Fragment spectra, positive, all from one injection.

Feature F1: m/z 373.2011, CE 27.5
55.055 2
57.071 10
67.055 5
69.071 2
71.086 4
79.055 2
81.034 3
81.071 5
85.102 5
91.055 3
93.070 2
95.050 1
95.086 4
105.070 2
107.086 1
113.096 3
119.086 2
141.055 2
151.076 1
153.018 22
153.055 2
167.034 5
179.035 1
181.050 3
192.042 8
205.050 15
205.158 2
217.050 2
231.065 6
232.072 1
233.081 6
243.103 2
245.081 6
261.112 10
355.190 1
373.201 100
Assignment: Composition C22H29O5+; not identified further. (p = 1.00).
Annotated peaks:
- m/z 373.201 C22H29O5+ (precursor)
- m/z 261.112 C15H17O4+
- m/z 245.081 C14H13O4+
- m/z 243.103 C15H15O3+
- m/z 233.081 C13H13O4+
- m/z 231.065 C13H11O4+
- m/z 217.050 C12H9O4+
- m/z 205.158 C14H21O+
- m/z 205.050 C11H9O4+
- m/z 192.042 C10H8O4+•
- m/z 181.050 C9H9O4+
- m/z 179.035 C9H7O4+
- m/z 167.034 C8H7O4+
- m/z 153.055 C8H9O3+
- m/z 153.018 C7H5O4+
- m/z 151.076 C9H11O2+
- m/z 141.055 C7H9O3+
- m/z 119.086 C9H11+
- m/z 113.096 C7H13O+
- m/z 107.086 C8H11+
- m/z 105.070 C8H9+
- m/z 95.086 C7H11+
- m/z 95.050 C6H7O+
- m/z 93.070 C7H9+
- m/z 91.055 C7H7+
- m/z 85.102 C6H13+
- m/z 81.071 C6H9+
- m/z 81.034 C5H5O+
- m/z 79.055 C6H7+
- m/z 71.086 C5H11+
- m/z 69.071 C5H9+
- m/z 67.055 C5H7+
- m/z 57.071 C4H9+
- m/z 55.055 C4H7+

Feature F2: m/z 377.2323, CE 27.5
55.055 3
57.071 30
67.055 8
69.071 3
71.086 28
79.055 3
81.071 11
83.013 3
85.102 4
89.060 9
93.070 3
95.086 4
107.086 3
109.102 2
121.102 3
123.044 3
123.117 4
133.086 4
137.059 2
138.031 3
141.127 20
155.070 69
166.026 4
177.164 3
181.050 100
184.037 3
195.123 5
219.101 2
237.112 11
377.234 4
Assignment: Composition C22H33O5+; not identified further. (p = 1.00).
Annotated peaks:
- m/z 377.234 C22H33O5+ (precursor)
- m/z 237.112 C13H17O4+
- m/z 195.123 C8H19O5+
- m/z 181.050 C9H9O4+
- m/z 155.070 C8H11O3+
- m/z 141.127 C9H17O+
- m/z 81.071 C6H9+
- m/z 71.086 C5H11+
- m/z 67.055 C5H7+
- m/z 57.071 C4H9+

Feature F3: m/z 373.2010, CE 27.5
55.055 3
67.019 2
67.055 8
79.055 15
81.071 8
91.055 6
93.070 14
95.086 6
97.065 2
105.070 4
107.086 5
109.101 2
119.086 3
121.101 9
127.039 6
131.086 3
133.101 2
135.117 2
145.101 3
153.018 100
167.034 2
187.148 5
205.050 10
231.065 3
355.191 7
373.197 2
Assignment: Composition C22H29O5+; not identified further. (p = 1.00).
Annotated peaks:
- m/z 355.191 C22H27O4+ (H2O lost)
- m/z 205.050 C11H9O4+
- m/z 187.148 C14H19+
- m/z 153.018 C7H5O4+
- m/z 127.039 C6H7O3+
- m/z 121.101 C9H13+
- m/z 107.086 C8H11+
- m/z 95.086 C7H11+
- m/z 93.070 C7H9+
- m/z 91.055 C7H7+
- m/z 81.071 C6H9+
- m/z 79.055 C6H7+
- m/z 67.055 C5H7+

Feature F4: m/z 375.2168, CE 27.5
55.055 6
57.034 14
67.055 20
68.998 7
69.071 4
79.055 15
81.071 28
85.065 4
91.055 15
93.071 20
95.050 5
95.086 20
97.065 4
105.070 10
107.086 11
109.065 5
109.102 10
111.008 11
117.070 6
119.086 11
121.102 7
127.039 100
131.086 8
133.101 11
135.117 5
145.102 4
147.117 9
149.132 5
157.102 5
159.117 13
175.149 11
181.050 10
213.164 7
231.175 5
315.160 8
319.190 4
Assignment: Composition C22H31O5+; not identified further. (p = 0.99).
Annotated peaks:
- m/z 315.160 C19H23O4+ (C3H8O lost)
- m/z 231.175 C16H23O+
- m/z 213.164 C16H21+
- m/z 181.050 C9H9O4+
- m/z 175.149 C13H19+
- m/z 159.117 C12H15+
- m/z 157.102 C12H13+
- m/z 149.132 C11H17+
- m/z 147.117 C11H15+
- m/z 145.102 C11H13+
- m/z 135.117 C10H15+
- m/z 133.101 C10H13+
- m/z 131.086 C10H11+
- m/z 127.039 C6H7O3+
- m/z 121.102 C9H13+
- m/z 119.086 C9H11+
- m/z 117.070 C9H9+
- m/z 111.008 C5H3O3+
- m/z 109.102 C8H13+
- m/z 109.065 C7H9O+
- m/z 107.086 C8H11+
- m/z 105.070 C8H9+
- m/z 95.086 C7H11+
- m/z 95.050 C6H7O+
- m/z 93.071 C7H9+
- m/z 91.055 C7H7+
- m/z 81.071 C6H9+
- m/z 79.055 C6H7+
- m/z 69.071 C5H9+
- m/z 68.998 C3HO2+
- m/z 67.055 C5H7+
- m/z 57.034 C3H5O+
- m/z 55.055 C4H7+

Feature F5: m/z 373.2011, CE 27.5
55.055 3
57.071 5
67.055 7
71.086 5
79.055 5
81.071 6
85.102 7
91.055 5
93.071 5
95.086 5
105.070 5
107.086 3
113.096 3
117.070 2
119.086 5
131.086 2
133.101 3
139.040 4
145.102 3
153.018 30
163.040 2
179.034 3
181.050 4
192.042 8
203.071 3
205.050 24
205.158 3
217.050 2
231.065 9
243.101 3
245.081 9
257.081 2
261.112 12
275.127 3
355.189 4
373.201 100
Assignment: Composition C22H29O5+; not identified further. (p = 1.00).
Annotated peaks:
- m/z 373.201 C22H29O5+ (precursor)
- m/z 261.112 C15H17O4+
- m/z 257.081 C15H13O4+
- m/z 245.081 C14H13O4+
- m/z 231.065 C13H11O4+
- m/z 217.050 C12H9O4+
- m/z 205.158 C14H21O+
- m/z 205.050 C11H9O4+
- m/z 203.071 C12H11O3+
- m/z 192.042 C10H8O4+•
- m/z 181.050 C9H9O4+
- m/z 179.034 C9H7O4+
- m/z 163.040 C9H7O3+
- m/z 153.018 C7H5O4+
- m/z 145.102 C11H13+
- m/z 139.040 C7H7O3+
- m/z 133.101 C10H13+
- m/z 131.086 C10H11+
- m/z 119.086 C9H11+
- m/z 117.070 C9H9+
- m/z 113.096 C7H13O+
- m/z 107.086 C8H11+
- m/z 105.070 C8H9+
- m/z 95.086 C7H11+
- m/z 93.071 C7H9+
- m/z 91.055 C7H7+
- m/z 85.102 C6H13+
- m/z 81.071 C6H9+
- m/z 79.055 C6H7+
- m/z 71.086 C5H11+
- m/z 67.055 C5H7+
- m/z 57.071 C4H9+
- m/z 55.055 C4H7+

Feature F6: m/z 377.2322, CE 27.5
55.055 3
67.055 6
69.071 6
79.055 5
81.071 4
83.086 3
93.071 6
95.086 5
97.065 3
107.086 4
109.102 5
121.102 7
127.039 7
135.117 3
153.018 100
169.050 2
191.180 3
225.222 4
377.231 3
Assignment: Composition C22H33O5+; not identified further. (p = 1.00).
Annotated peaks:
- m/z 377.231 C22H33O5+ (precursor)
- m/z 225.222 C15H29O+
- m/z 153.018 C7H5O4+
- m/z 127.039 C6H7O3+
- m/z 121.102 C9H13+
- m/z 109.102 C8H13+
- m/z 95.086 C7H11+
- m/z 93.071 C7H9+
- m/z 81.071 C6H9+
- m/z 79.055 C6H7+
- m/z 69.071 C5H9+
- m/z 67.055 C5H7+

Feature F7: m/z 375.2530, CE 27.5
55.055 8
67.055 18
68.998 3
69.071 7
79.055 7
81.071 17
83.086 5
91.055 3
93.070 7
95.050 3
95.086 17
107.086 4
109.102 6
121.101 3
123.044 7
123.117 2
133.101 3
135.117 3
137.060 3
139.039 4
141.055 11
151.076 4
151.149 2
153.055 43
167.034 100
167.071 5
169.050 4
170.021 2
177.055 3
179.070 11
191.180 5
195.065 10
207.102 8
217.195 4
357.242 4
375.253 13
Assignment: Composition C23H35O4+; not identified further. (p = 0.99).
Annotated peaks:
- m/z 375.253 C23H35O4+ (precursor)
- m/z 217.195 C16H25+
- m/z 207.102 C12H15O3+
- m/z 195.065 C10H11O4+
- m/z 191.180 C14H23+
- m/z 179.070 C10H11O3+
- m/z 167.071 C9H11O3+
- m/z 167.034 C8H7O4+
- m/z 153.055 C8H9O3+
- m/z 141.055 C7H9O3+
- m/z 139.039 C7H7O3+
- m/z 123.044 C7H7O2+
- m/z 109.102 C8H13+
- m/z 107.086 C8H11+
- m/z 95.086 C7H11+
- m/z 93.070 C7H9+
- m/z 83.086 C6H11+
- m/z 81.071 C6H9+
- m/z 79.055 C6H7+
- m/z 69.071 C5H9+
- m/z 67.055 C5H7+
- m/z 55.055 C4H7+

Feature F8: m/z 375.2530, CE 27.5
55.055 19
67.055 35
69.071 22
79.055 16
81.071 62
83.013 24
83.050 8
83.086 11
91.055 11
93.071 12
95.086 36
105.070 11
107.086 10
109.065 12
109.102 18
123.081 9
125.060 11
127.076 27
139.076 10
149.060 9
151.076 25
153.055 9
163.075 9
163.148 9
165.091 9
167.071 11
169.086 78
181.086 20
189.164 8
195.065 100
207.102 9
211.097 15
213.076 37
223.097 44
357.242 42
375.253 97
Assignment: Composition C23H35O4+; not identified further. (p = 0.99).
Annotated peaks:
- m/z 375.253 C23H35O4+ (precursor)
- m/z 357.242 C23H33O3+ (H2O lost)
- m/z 223.097 C12H15O4+
- m/z 211.097 C11H15O4+
- m/z 207.102 C12H15O3+
- m/z 195.065 C10H11O4+
- m/z 189.164 C14H21+
- m/z 181.086 C10H13O3+
- m/z 169.086 C9H13O3+
- m/z 167.071 C9H11O3+
- m/z 165.091 C10H13O2+
- m/z 163.148 C12H19+
- m/z 163.075 C10H11O2+
- m/z 153.055 C8H9O3+
- m/z 151.076 C9H11O2+
- m/z 149.060 C9H9O2+
- m/z 139.076 C8H11O2+
- m/z 127.076 C7H11O2+
- m/z 125.060 C7H9O2+
- m/z 123.081 C8H11O+
- m/z 109.102 C8H13+
- m/z 109.065 C7H9O+
- m/z 107.086 C8H11+
- m/z 105.070 C8H9+
- m/z 95.086 C7H11+
- m/z 93.071 C7H9+
- m/z 91.055 C7H7+
- m/z 83.086 C6H11+
- m/z 83.050 C5H7O+
- m/z 83.013 C4H3O2+
- m/z 81.071 C6H9+
- m/z 79.055 C6H7+
- m/z 69.071 C5H9+
- m/z 67.055 C5H7+
- m/z 55.055 C4H7+

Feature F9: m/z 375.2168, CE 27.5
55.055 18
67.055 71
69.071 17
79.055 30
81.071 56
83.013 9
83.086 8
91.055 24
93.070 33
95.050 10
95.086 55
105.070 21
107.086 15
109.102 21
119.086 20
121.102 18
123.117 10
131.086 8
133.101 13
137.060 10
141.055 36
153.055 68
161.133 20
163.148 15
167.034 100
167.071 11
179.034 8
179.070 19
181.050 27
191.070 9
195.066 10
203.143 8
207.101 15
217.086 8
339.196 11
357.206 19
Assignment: Composition C22H31O5+; not identified further. (p = 0.99).
Annotated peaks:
- m/z 357.206 C22H29O4+ (H2O lost)
- m/z 339.196 C22H27O3+ (2 H2O lost)
- m/z 217.086 C13H13O3+
- m/z 207.101 C12H15O3+
- m/z 203.143 C14H19O+
- m/z 195.066 C10H11O4+
- m/z 191.070 C11H11O3+
- m/z 181.050 C9H9O4+
- m/z 179.070 C10H11O3+
- m/z 179.034 C9H7O4+
- m/z 167.071 C9H11O3+
- m/z 167.034 C8H7O4+
- m/z 163.148 C12H19+
- m/z 161.133 C12H17+
- m/z 153.055 C8H9O3+
- m/z 141.055 C7H9O3+
- m/z 137.060 C8H9O2+
- m/z 133.101 C10H13+
- m/z 131.086 C10H11+
- m/z 123.117 C9H15+
- m/z 121.102 C9H13+
- m/z 119.086 C9H11+
- m/z 109.102 C8H13+
- m/z 107.086 C8H11+
- m/z 105.070 C8H9+
- m/z 95.086 C7H11+
- m/z 95.050 C6H7O+
- m/z 93.070 C7H9+
- m/z 91.055 C7H7+
- m/z 83.086 C6H11+
- m/z 83.013 C4H3O2+
- m/z 81.071 C6H9+
- m/z 79.055 C6H7+
- m/z 69.071 C5H9+
- m/z 67.055 C5H7+
- m/z 55.055 C4H7+

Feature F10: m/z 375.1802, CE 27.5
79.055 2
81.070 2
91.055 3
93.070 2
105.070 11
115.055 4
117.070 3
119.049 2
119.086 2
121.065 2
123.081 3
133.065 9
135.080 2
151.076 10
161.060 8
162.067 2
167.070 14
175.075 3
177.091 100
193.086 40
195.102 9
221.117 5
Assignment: Likely formula C21H26O6 ([M+H]+, ion C21H27O6+). (p = 0.79).
Chance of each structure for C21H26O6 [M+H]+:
- Hexahydrocurcumin, COc1cc(CCC(=O)CC(O)CCc2ccc(O)c(OC)c2)ccc1O 5%
- CC=Cc1cc(OC)c(O)c(C(CO)Cc2cc(OC)c(O)c(OC)c2)c1 4%
- COc1cc(C2Oc3c(OC)cc(CCCO)cc3C2C)cc(OC)c1O (in silico) 4%
- other 87%
Annotated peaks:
- m/z 221.117 C13H17O3+
- m/z 195.102 C11H15O3+
- m/z 193.086 C11H13O3+
- m/z 177.091 C11H13O2+
- m/z 167.070 C9H11O3+
- m/z 161.060 C10H9O2+
- m/z 151.076 C9H11O2+
- m/z 133.065 C9H9O+
- m/z 105.070 C8H9+

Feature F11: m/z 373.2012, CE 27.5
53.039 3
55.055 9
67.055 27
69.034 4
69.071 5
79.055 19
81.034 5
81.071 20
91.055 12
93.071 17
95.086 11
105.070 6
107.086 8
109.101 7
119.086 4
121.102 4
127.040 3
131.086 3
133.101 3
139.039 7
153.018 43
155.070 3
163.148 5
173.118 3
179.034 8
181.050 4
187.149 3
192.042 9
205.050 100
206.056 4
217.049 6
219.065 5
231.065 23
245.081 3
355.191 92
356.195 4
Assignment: Composition C22H29O5+; not identified further. (p = 1.00).
Annotated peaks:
- m/z 355.191 C22H27O4+ (H2O lost)
- m/z 231.065 C13H11O4+
- m/z 219.065 C12H11O4+
- m/z 217.049 C12H9O4+
- m/z 205.050 C11H9O4+
- m/z 179.034 C9H7O4+
- m/z 163.148 C12H19+
- m/z 153.018 C7H5O4+
- m/z 139.039 C7H7O3+
- m/z 121.102 C9H13+
- m/z 109.101 C8H13+
- m/z 107.086 C8H11+
- m/z 105.070 C8H9+
- m/z 95.086 C7H11+
- m/z 93.071 C7H9+
- m/z 91.055 C7H7+
- m/z 81.071 C6H9+
- m/z 81.034 C5H5O+
- m/z 79.055 C6H7+
- m/z 69.071 C5H9+
- m/z 69.034 C4H5O+
- m/z 67.055 C5H7+
- m/z 55.055 C4H7+

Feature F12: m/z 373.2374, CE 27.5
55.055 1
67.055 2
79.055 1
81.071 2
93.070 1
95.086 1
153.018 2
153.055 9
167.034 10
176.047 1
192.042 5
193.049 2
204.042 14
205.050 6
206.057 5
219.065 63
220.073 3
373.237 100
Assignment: Ion formula probably C23H33O4+. (p = 0.85).
Annotated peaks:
- m/z 373.237 C23H33O4+ (precursor)
- m/z 219.065 C12H11O4+
- m/z 205.050 C11H9O4+
- m/z 204.042 C11H8O4+•
- m/z 167.034 C8H7O4+
- m/z 153.055 C8H9O3+

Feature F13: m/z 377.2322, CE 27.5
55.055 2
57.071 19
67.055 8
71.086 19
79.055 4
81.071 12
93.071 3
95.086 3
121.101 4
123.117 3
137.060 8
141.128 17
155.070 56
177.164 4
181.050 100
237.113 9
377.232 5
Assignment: Composition C22H33O5+; not identified further. (p = 1.00).
Annotated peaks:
- m/z 377.232 C22H33O5+ (precursor)
- m/z 237.113 C13H17O4+
- m/z 181.050 C9H9O4+
- m/z 155.070 C8H11O3+
- m/z 141.128 C9H17O+
- m/z 137.060 C8H9O2+
- m/z 81.071 C6H9+
- m/z 79.055 C6H7+
- m/z 71.086 C5H11+
- m/z 67.055 C5H7+
- m/z 57.071 C4H9+

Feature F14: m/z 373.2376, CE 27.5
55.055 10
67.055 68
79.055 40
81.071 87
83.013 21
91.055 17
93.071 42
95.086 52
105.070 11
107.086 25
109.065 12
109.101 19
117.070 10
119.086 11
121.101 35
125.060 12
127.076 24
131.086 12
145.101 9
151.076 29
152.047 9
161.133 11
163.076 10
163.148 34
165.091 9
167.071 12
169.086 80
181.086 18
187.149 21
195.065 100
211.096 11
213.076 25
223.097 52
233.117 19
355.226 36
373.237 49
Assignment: Composition C23H33O4+; not identified further. (p = 0.90).
Annotated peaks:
- m/z 373.237 C23H33O4+ (precursor)
- m/z 233.117 C14H17O3+
- m/z 223.097 C12H15O4+
- m/z 195.065 C10H11O4+
- m/z 187.149 C14H19+
- m/z 181.086 C10H13O3+
- m/z 169.086 C9H13O3+
- m/z 167.071 C9H11O3+
- m/z 165.091 C10H13O2+
- m/z 163.148 C12H19+
- m/z 163.076 C10H11O2+
- m/z 161.133 C12H17+
- m/z 151.076 C9H11O2+
- m/z 145.101 C11H13+
- m/z 131.086 C10H11+
- m/z 127.076 C7H11O2+
- m/z 125.060 C7H9O2+
- m/z 121.101 C9H13+
- m/z 119.086 C9H11+
- m/z 117.070 C9H9+
- m/z 109.101 C8H13+
- m/z 109.065 C7H9O+
- m/z 107.086 C8H11+
- m/z 105.070 C8H9+
- m/z 95.086 C7H11+
- m/z 93.071 C7H9+
- m/z 91.055 C7H7+
- m/z 83.013 C4H3O2+
- m/z 81.071 C6H9+
- m/z 79.055 C6H7+
- m/z 67.055 C5H7+
- m/z 55.055 C4H7+

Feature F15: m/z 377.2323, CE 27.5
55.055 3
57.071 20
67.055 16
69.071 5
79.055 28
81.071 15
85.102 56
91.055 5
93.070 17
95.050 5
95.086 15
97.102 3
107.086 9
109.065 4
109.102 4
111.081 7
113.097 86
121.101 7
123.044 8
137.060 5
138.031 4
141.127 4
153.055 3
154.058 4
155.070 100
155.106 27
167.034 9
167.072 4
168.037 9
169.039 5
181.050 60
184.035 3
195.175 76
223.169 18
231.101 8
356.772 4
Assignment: Composition C22H33O5+; not identified further. (p = 0.99).
Annotated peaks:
- m/z 223.169 C14H23O2+
- m/z 195.175 C13H23O+
- m/z 181.050 C9H9O4+
- m/z 167.034 C8H7O4+
- m/z 155.106 C9H15O2+
- m/z 155.070 C8H11O3+
- m/z 137.060 C8H9O2+
- m/z 123.044 C7H7O2+
- m/z 121.101 C9H13+
- m/z 113.097 C7H13O+
- m/z 111.081 C7H11O+
- m/z 109.102 C8H13+
- m/z 107.086 C8H11+
- m/z 95.086 C7H11+
- m/z 95.050 C6H7O+
- m/z 93.070 C7H9+
- m/z 91.055 C7H7+
- m/z 85.102 C6H13+
- m/z 81.071 C6H9+
- m/z 79.055 C6H7+
- m/z 69.071 C5H9+
- m/z 67.055 C5H7+
- m/z 57.071 C4H9+

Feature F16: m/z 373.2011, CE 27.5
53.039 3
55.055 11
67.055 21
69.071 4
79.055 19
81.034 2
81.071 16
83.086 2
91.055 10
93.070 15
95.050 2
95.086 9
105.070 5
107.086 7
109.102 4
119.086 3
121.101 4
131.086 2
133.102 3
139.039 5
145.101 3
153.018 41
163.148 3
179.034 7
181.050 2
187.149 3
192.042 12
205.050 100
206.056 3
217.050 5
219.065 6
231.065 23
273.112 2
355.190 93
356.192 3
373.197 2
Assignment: Composition C22H29O5+; not identified further. (p = 1.00).
Annotated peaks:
- m/z 373.197 C22H29O5+ (precursor)
- m/z 355.190 C22H27O4+ (H2O lost)
- m/z 231.065 C13H11O4+
- m/z 219.065 C12H11O4+
- m/z 217.050 C12H9O4+
- m/z 205.050 C11H9O4+
- m/z 192.042 C10H8O4+•
- m/z 179.034 C9H7O4+
- m/z 153.018 C7H5O4+
- m/z 139.039 C7H7O3+
- m/z 107.086 C8H11+
- m/z 105.070 C8H9+
- m/z 95.086 C7H11+
- m/z 93.070 C7H9+
- m/z 91.055 C7H7+
- m/z 81.071 C6H9+
- m/z 79.055 C6H7+
- m/z 67.055 C5H7+
- m/z 55.055 C4H7+

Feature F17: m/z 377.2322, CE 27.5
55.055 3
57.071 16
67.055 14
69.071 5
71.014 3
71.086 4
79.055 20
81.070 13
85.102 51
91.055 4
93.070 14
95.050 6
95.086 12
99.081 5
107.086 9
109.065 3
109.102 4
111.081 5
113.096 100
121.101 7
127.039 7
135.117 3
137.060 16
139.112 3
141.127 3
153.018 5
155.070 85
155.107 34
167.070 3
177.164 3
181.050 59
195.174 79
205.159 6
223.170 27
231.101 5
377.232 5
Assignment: Composition C22H33O5+; not identified further. (p = 0.99).
Annotated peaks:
- m/z 377.232 C22H33O5+ (precursor)
- m/z 231.101 C14H15O3+
- m/z 223.170 C14H23O2+
- m/z 205.159 C14H21O+
- m/z 195.174 C13H23O+
- m/z 181.050 C9H9O4+
- m/z 155.107 C9H15O2+
- m/z 155.070 C8H11O3+
- m/z 153.018 C7H5O4+
- m/z 137.060 C8H9O2+
- m/z 127.039 C6H7O3+
- m/z 121.101 C9H13+
- m/z 113.096 C7H13O+
- m/z 111.081 C7H11O+
- m/z 107.086 C8H11+
- m/z 99.081 C6H11O+
- m/z 95.086 C7H11+
- m/z 95.050 C6H7O+
- m/z 93.070 C7H9+
- m/z 85.102 C6H13+
- m/z 81.070 C6H9+
- m/z 79.055 C6H7+
- m/z 71.086 C5H11+
- m/z 69.071 C5H9+
- m/z 67.055 C5H7+
- m/z 57.071 C4H9+

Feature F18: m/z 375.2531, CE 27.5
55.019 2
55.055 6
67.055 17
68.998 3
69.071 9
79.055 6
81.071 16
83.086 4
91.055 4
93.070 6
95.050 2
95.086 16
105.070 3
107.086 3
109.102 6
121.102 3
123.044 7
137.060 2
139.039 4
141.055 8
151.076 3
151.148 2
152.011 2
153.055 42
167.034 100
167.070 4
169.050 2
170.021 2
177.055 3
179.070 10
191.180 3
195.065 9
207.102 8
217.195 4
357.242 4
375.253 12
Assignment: Composition C23H35O4+; not identified further. (p = 0.99).
Annotated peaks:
- m/z 375.253 C23H35O4+ (precursor)
- m/z 217.195 C16H25+
- m/z 207.102 C12H15O3+
- m/z 195.065 C10H11O4+
- m/z 179.070 C10H11O3+
- m/z 167.034 C8H7O4+
- m/z 153.055 C8H9O3+
- m/z 141.055 C7H9O3+
- m/z 123.044 C7H7O2+
- m/z 109.102 C8H13+
- m/z 95.086 C7H11+
- m/z 93.070 C7H9+
- m/z 91.055 C7H7+
- m/z 81.071 C6H9+
- m/z 79.055 C6H7+
- m/z 69.071 C5H9+
- m/z 67.055 C5H7+
- m/z 55.055 C4H7+

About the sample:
Organism listed for the study: Syzygium hancei
Instrument: Q Exactive
Project: Reference metabolome of Syzygium hancei, several tissues, redundant spectra removed
